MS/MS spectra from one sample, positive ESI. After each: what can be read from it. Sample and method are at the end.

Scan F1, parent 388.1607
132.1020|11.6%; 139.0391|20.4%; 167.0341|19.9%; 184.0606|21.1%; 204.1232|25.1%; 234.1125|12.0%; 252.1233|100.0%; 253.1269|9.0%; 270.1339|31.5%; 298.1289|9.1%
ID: Fragment formulas: 270.1339 C13H20NO5+, 252.1233 C13H18NO4+, 204.1232 C9H18NO4+, 184.0606 C8H10NO4+. Composition C17H26NO9+; not identified further. It comes off at 218 s.

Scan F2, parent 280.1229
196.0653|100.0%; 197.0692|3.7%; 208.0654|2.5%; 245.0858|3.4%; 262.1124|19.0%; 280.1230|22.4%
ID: Peaks explained: 262.1124 C12H16N5S+, 196.0653 C7H10N5S+. C12H18N5OS+; most likely C12H17N5OS as [M+H]+. No structure assigned. It comes off at 225 s.
Structure candidates for C12H17N5OS [M+H]+, most likely first: 0.19 CSc1nc(NCC=C(C)CO)c2c(ncn2C)n1; 0.06 CSc1nc(NCC=C(C)CO)c2ncn(C)c2n1 (in silico); 0.04 CSc1nc(N(C)CC=C(C)CO)c2[nH]cnc2n1 (in silico); 0.71 none of these

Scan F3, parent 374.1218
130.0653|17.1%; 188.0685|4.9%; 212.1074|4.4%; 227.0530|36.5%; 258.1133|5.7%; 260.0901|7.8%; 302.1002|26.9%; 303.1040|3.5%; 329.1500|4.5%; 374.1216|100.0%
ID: Fragment formulas: 302.1002 C14H17NNaO5+, 227.0530 C8H12NaO6+. C17H21NNaO7+; most likely C17H21NO7 as [M+Na]+. No structure assigned. Likely class: Carboxylic acids and derivatives. It comes off at 241 s.

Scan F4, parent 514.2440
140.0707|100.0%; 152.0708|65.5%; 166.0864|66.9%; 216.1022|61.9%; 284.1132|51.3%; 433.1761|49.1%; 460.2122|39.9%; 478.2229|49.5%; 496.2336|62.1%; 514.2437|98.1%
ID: Assigned ions: 496.2336 C28H34NO7+, 284.1132 C13H18NO6+, 216.1022 C13H14NO2+, 166.0864 C9H12NO2+, 152.0708 C8H10NO2+, 140.0707 C7H10NO2+. Ion formula probably C28H36NO8+. It comes off at 257 s.

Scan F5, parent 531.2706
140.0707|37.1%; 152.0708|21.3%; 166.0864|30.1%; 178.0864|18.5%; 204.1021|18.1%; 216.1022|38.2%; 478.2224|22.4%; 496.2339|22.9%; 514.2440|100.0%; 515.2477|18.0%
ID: Main product ions: 514.2440 C28H36NO8+, 216.1022 C13H14NO2+, 166.0864 C9H12NO2+, 140.0707 C7H10NO2+. C28H39N2O8+; most likely C28H35NO8 as [M+NH4]+. No structure assigned. It comes off at 258 s.

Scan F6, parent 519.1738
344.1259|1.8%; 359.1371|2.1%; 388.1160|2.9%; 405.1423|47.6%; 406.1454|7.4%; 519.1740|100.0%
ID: Assigned ions: 405.1423 C21H22N2NaO5+, 388.1160 C21H19NNaO5+, 359.1371 C20H20N2NaO3+. C26H28N2NaO8+; most likely C26H28N2O8 as [M+Na]+. No structure assigned. It comes off at 269 s.

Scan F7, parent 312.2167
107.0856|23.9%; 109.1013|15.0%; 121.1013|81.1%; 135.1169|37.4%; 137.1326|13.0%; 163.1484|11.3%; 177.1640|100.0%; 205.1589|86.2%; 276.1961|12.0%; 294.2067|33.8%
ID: Assigned ions: 205.1589 C14H21O+, 177.1640 C13H21+, 121.1013 C9H13+. C17H30NO4+; most likely C17H29NO4 as [M+H]+. No structure assigned. It comes off at 303 s.

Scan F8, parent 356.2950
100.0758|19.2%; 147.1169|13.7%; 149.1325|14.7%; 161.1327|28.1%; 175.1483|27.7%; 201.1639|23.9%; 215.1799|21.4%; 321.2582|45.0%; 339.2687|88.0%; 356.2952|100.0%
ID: Fragment formulas: 339.2687 C24H35O+, 321.2582 C24H33+, 175.1483 C13H19+, 161.1327 C12H17+. Composition C24H38NO+; not identified further. It comes off at 312 s.

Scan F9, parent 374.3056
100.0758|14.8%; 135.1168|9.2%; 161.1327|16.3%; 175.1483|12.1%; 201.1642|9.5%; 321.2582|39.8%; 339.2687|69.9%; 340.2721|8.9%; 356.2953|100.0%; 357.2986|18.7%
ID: Main product ions: 356.2953 C24H38NO+, 339.2687 C24H35O+, 321.2582 C24H33+, 161.1327 C12H17+. Level 3: related to the [M+H-H2O]+ ion of glycodeoxycholic acid, CC(CCC(=O)NCC(=O)O)C1CCC2C3CCC4CC(O)CCC4(C)C3CC(O)C12C, with -C2H2O2 (-58.0055 Da). (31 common, 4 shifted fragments) Ion formula C24H40NO2+. The scaffold is a hypothesis. It comes off at 312 s.

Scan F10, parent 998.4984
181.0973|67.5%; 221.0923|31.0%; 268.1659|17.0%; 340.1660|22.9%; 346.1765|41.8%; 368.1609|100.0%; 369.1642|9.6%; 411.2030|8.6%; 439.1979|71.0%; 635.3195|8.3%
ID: Unassigned. It comes off at 321 s.

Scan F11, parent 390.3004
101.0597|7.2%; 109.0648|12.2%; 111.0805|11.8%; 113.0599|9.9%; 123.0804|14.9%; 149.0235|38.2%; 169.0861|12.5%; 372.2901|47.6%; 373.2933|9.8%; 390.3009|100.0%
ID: Peaks explained: 372.2901 C24H38NO2+, 169.0861 C9H13O3+, 149.0235 C8H5O3+, 123.0804 C8H11O+, 111.0805 C7H11O+, 109.0648 C7H9O+. Composition C24H40NO3+; not identified further. It comes off at 328 s.

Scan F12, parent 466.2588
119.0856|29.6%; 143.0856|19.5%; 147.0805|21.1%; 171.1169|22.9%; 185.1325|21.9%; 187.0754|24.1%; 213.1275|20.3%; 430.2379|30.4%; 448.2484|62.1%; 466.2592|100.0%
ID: Peaks explained: 448.2484 C28H34NO4+, 430.2379 C28H32NO3+, 119.0856 C9H11+. Composition C28H36NO5+; not identified further. It comes off at 337 s.

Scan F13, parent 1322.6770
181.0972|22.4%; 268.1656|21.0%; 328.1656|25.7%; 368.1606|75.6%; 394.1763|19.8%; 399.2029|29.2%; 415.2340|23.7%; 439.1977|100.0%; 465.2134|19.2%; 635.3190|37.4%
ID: No annotation. It comes off at 349 s.

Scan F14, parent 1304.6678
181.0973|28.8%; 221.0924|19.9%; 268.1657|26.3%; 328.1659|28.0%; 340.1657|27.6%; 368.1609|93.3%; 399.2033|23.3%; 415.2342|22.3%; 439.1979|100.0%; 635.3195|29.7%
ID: Unknown. It comes off at 352 s.

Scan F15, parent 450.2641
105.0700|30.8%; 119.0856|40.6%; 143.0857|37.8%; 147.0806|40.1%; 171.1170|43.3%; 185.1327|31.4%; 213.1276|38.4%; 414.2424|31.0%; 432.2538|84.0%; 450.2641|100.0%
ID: Fragments: 432.2538 C28H34NO3+, 171.1170 C13H15+, 147.0806 C10H11O+, 119.0856 C9H11+. Composition C28H36NO4+; not identified further. It comes off at 353 s.

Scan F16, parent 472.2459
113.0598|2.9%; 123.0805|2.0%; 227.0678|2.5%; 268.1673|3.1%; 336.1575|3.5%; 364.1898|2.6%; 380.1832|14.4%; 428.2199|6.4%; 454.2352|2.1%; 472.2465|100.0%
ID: Composition C28H35NNaO4+; not identified further. Another ion of the same compound would help confirm this. It comes off at 355 s.

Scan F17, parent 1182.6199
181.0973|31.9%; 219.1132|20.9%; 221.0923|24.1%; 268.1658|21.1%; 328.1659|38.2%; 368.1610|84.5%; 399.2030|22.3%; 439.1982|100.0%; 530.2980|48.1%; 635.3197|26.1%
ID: Not annotated. It comes off at 362 s.

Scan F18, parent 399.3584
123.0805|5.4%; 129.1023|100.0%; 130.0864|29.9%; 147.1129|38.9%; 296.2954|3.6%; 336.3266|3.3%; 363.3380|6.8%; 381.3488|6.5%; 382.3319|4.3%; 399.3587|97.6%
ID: Main product ions: 381.3488 C23H45N2O2+, 363.3380 C23H43N2O+, 147.1129 C6H15N2O2+, 130.0864 C6H12NO2+, 129.1023 C6H13N2O+, 123.0805 C8H11O+. C23H47N2O3+; most likely C23H46N2O3 as [M+H]+. No structure assigned. Likely class: Carboxylic acids and derivatives. It comes off at 421 s.

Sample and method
Sample origin: Streptomyces sp. BK387
Mass spectrometer: Q Exactive
Preparation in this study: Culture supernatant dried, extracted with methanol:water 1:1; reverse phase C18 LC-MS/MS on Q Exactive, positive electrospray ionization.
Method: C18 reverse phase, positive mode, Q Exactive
Extract: methanol-water (1:1)
Material: culture supernatant
Strain: Streptomyces sp. BK387
Medium: R2A
Title: Populus trees 153 microbial isolates
